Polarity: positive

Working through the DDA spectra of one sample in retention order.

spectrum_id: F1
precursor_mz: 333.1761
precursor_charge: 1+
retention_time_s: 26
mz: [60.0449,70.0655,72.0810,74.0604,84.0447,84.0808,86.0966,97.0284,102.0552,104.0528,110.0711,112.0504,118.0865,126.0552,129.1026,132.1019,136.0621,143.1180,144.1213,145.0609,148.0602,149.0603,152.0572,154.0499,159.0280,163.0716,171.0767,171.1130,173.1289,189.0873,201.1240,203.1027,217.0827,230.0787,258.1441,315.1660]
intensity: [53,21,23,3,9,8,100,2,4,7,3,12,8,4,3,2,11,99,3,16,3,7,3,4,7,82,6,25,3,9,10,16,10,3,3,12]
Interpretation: Likely formula C13H24N4O6 ([M+H]+, ion C13H25N4O6+).
Peak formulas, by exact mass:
- 60.0449 C2H6NO+
- 70.0655 C4H8N+
- 72.0810 C4H10N+
- 84.0447 C4H6NO+
- 84.0808 C5H10N+
- 86.0966 C5H12N+
- 102.0552 C4H8NO2+
- 112.0504 C4H6N3O+
- 118.0865 C5H12NO2+
- 126.0552 C6H8NO2+
- 143.1180 C7H15N2O+
- 145.0609 C5H9N2O3+
- 149.0603 C9H9O2+
- 163.0716 C5H11N2O4+
- 171.0767 C7H11N2O3+
- 171.1130 C8H15N2O2+
- 189.0873 C7H13N2O4+
- 201.1240 C9H17N2O3+
- 203.1027 C8H15N2O4+
- 217.0827 C8H13N2O5+
- 315.1660 C13H23N4O5+ (loss of H2O)

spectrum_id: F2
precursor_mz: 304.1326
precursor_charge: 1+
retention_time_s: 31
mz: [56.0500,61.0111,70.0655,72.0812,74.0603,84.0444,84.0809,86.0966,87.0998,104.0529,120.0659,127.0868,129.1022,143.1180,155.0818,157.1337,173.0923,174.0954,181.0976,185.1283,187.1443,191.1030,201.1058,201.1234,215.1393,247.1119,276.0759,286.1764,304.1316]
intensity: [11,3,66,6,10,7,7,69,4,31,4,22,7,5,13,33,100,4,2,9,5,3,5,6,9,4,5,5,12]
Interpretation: Likely formula C12H21N3O4S ([M+H]+, ion C12H22N3O4S+).
Peak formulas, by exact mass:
- 56.0500 C3H6N+
- 70.0655 C4H8N+
- 72.0812 C4H10N+
- 74.0603 C3H8NO+
- 84.0444 C4H6NO+
- 84.0809 C5H10N+
- 86.0966 C5H12N+
- 104.0529 C4H10NS+
- 120.0659 C4H10NO3+
- 127.0868 C6H11N2O+
- 129.1022 C6H13N2O+
- 143.1180 C7H15N2O+
- 155.0818 C7H11N2O2+
- 157.1337 C8H17N2O+
- 173.0923 C7H13N2O3+
- 185.1283 C9H17N2O2+
- 187.1443 C9H19N2O2+
- 201.1058 C9H17N2OS+
- 201.1234 C9H17N2O3+
- 215.1393 C10H19N2O3+ (loss of C2H3NOS)
- 247.1119 C10H19N2O3S+ (loss of C2H3NO)
- 304.1316 C12H22N3O4S+ (precursor)

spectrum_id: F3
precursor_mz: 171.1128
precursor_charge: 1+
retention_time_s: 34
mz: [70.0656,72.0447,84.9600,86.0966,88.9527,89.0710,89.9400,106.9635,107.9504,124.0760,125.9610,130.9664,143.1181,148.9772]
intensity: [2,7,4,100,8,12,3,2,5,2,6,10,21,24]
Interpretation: Ion formula C8H15N2O2+; adduct and structure open.
Peak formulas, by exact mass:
- 72.0447 C3H6NO+ (loss of C5H9NO)
- 86.0966 C5H12N+ (loss of C3H3NO2)
- 89.0710 C3H9N2O+ (loss of C5H6O)
- 143.1181 C7H15N2O+ (loss of CO)
Candidates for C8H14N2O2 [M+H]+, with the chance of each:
- 7% 2-methyl-5-propan-2-yl-2,5-dihydropyrazine-3,6-diol, CC1N=C(O)C(C(C)C)N=C1O
- 4% 3-(2-methylpropyl)piperazine-2,5-dione, CC(C)CC1NC(=O)CNC1=O
- 89% other

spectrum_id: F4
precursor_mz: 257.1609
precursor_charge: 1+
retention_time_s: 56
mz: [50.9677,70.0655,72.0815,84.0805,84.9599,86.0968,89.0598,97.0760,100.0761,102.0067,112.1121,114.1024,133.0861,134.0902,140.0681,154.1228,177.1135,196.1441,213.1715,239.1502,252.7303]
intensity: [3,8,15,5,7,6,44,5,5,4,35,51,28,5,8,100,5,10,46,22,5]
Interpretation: Likely formula C11H20N4O3 ([M+H]+, ion C11H21N4O3+).
Peak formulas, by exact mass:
- 70.0655 C4H8N+
- 72.0815 C4H10N+
- 84.0805 C5H10N+
- 86.0968 C5H12N+
- 97.0760 C5H9N2+
- 100.0761 C5H10NO+
- 112.1121 C7H14N+
- 114.1024 C5H12N3+
- 154.1228 C9H16NO+
- 196.1441 C10H18N3O+ (loss of CH3NO2)
- 213.1715 C10H21N4O+ (loss of CO2)
- 239.1502 C11H19N4O2+ (loss of H2O)

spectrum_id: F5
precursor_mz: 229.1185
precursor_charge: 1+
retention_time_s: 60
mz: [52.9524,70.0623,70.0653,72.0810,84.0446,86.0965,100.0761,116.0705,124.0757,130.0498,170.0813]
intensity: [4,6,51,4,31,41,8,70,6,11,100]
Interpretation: Likely formula C10H16N2O4 ([M+H]+, ion C10H17N2O4+). Likely class: Carboxylic acids and derivatives.
Peak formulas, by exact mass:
- 70.0653 C4H8N+
- 72.0810 C4H10N+
- 84.0446 C4H6NO+
- 86.0965 C5H12N+
- 100.0761 C5H10NO+
- 116.0705 C5H10NO2+
- 124.0757 C7H10NO+
- 130.0498 C5H8NO3+ (loss of C5H9NO)
- 170.0813 C8H12NO3+ (loss of C2H5NO)

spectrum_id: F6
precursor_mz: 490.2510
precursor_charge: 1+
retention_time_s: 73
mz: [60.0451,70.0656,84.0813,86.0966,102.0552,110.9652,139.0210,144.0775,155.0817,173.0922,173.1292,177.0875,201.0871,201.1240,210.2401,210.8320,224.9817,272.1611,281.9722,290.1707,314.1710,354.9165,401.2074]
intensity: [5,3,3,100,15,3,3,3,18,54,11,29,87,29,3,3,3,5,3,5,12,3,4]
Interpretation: Likely formula C20H35N5O9 ([M+H]+, ion C20H36N5O9+). Likely class: Polypeptides.
Peak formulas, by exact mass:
- 60.0451 C2H6NO+
- 86.0966 C5H12N+
- 102.0552 C4H8NO2+
- 155.0817 C7H11N2O2+
- 173.0922 C7H13N2O3+
- 173.1292 C8H17N2O2+
- 177.0875 C6H13N2O4+
- 201.0871 C8H13N2O4+
- 201.1240 C9H17N2O3+
- 272.1611 C12H22N3O4+
- 290.1707 C12H24N3O5+
- 314.1710 C14H24N3O5+

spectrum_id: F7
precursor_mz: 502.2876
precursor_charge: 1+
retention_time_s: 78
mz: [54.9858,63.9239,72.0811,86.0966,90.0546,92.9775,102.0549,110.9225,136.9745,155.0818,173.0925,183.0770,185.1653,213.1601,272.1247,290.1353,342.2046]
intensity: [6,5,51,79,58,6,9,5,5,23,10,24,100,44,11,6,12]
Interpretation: Likely formula C22H39N5O8 ([M+H]+, ion C22H40N5O8+). Likely class: Polypeptides.
Peak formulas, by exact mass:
- 72.0811 C4H10N+
- 86.0966 C5H12N+
- 90.0546 C3H8NO2+
- 102.0549 C4H8NO2+
- 155.0818 C7H11N2O2+
- 173.0925 C7H13N2O3+
- 183.0770 C8H11N2O3+
- 185.1653 C10H21N2O+
- 213.1601 C11H21N2O2+
- 272.1247 C11H18N3O5+
- 290.1353 C11H20N3O6+

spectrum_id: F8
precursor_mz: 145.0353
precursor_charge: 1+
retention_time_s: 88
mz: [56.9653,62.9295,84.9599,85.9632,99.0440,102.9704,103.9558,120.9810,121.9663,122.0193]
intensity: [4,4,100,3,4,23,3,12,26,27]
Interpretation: Not annotated.

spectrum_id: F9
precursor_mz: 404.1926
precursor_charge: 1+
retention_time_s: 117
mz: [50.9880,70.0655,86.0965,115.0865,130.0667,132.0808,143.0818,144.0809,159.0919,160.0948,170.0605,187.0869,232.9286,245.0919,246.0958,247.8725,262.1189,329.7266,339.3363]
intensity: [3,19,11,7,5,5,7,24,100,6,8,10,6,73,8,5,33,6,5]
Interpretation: Likely formula C19H25N5O5 ([M+H]+, ion C19H26N5O5+). Likely class: Polypeptides.
Peak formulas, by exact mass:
- 70.0655 C4H8N+
- 86.0965 C5H12N+
- 115.0865 C5H11N2O+
- 132.0808 C9H10N+
- 143.0818 C6H11N2O2+
- 144.0809 C10H10N+
- 159.0919 C10H11N2+
- 170.0605 C11H8NO+
- 187.0869 C11H11N2O+
- 245.0919 C13H13N2O3+
- 262.1189 C13H16N3O3+
Candidates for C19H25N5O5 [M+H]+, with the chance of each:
- 22% CC(N)C(=O)NC(C)C(=O)NC(Cc1c[nH]c2ccccc12)C(=O)NCC(=O)O (in silico)
- 78% other

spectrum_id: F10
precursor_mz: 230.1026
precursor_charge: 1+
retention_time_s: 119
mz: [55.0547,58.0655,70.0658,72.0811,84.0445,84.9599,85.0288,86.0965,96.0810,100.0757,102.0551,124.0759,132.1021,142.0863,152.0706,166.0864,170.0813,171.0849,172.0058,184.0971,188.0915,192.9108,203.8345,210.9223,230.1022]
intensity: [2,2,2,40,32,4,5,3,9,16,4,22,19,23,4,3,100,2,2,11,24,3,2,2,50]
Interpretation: Ion formula probably C10H16NO5+.
Peak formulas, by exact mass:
- 72.0811 C4H10N+
- 84.0445 C4H6NO+
- 85.0288 C4H5O2+
- 96.0810 C6H10N+
- 100.0757 C5H10NO+
- 102.0551 C4H8NO2+
- 124.0759 C7H10NO+
- 132.1021 C6H14NO2+ (loss of C4H2O3)
- 142.0863 C7H12NO2+ (loss of C3H4O3)
- 152.0706 C8H10NO2+ (loss of C2H6O3)
- 170.0813 C8H12NO3+ (loss of C2H4O2)
- 184.0971 C9H14NO3+ (loss of CH2O2)
- 188.0915 C8H14NO4+ (loss of C2H2O)
- 230.1022 C10H16NO5+ (precursor)

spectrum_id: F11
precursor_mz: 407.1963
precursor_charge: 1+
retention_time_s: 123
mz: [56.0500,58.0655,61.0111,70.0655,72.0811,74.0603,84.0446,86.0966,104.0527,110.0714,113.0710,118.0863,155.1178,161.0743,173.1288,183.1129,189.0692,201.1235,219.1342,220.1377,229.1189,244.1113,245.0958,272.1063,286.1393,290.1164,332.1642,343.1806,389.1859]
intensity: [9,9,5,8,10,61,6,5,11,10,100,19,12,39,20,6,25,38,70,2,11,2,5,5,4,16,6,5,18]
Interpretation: Likely formula C16H30N4O6S ([M+H]+, ion C16H31N4O6S+).
Peak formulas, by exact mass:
- 56.0500 C3H6N+
- 58.0655 C3H8N+
- 61.0111 C2H5S+
- 70.0655 C4H8N+
- 72.0811 C4H10N+
- 74.0603 C3H8NO+
- 84.0446 C4H6NO+
- 86.0966 C5H12N+
- 104.0527 C4H10NS+
- 110.0714 C5H8N3+
- 113.0710 C5H9N2O+
- 118.0863 C5H12NO2+
- 155.1178 C8H15N2O+
- 161.0743 C6H13N2OS+
- 173.1288 C8H17N2O2+
- 183.1129 C9H15N2O2+
- 201.1235 C9H17N2O3+
- 219.1342 C9H19N2O4+
- 229.1189 C10H17N2O4+
- 245.0958 C10H17N2O3S+
- 272.1063 C11H18N3O3S+
- 286.1393 C12H20N3O5+
- 290.1164 C11H20N3O4S+
- 332.1642 C14H26N3O4S+ (loss of C2H5NO2)
- 343.1806 C15H27N4O3S+ (loss of CH2O2 + H2O)
- 389.1859 C16H29N4O5S+ (loss of H2O)
Candidates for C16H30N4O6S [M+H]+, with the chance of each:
- 20% CSCCC(NC(=O)CN)C(=O)NC(C(=O)NC(C(=O)O)C(C)C)C(C)O (in silico)
- 80% other

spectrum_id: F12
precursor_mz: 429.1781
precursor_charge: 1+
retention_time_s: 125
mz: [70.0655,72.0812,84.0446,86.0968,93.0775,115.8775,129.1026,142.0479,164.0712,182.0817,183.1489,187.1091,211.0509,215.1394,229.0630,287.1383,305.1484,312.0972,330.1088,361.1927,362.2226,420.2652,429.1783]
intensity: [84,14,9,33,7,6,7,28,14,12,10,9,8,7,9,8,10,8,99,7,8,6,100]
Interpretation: Likely formula C16H30N4O6S ([M+Na]+, ion C16H30N4NaO6S+). This ion alone may not settle the call.
Peak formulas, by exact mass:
- 70.0655 C4H8N+
- 72.0812 C4H10N+
- 84.0446 C4H6NO+
- 86.0968 C5H12N+
- 129.1026 C6H13N2O+
- 142.0479 C4H9NNaO3+
- 164.0712 C9H10NO2+
- 182.0817 C9H12NO3+
- 183.1489 C10H19N2O+
- 187.1091 C11H16NaO+
- 215.1394 C10H19N2O3+
- 287.1383 C8H23N4O5S+
- 305.1484 C14H22N2NaO4+
- 330.1088 C11H21N3NaO5S+ (loss of C5H9NO)
- 429.1783 C16H30N4NaO6S+ (precursor)
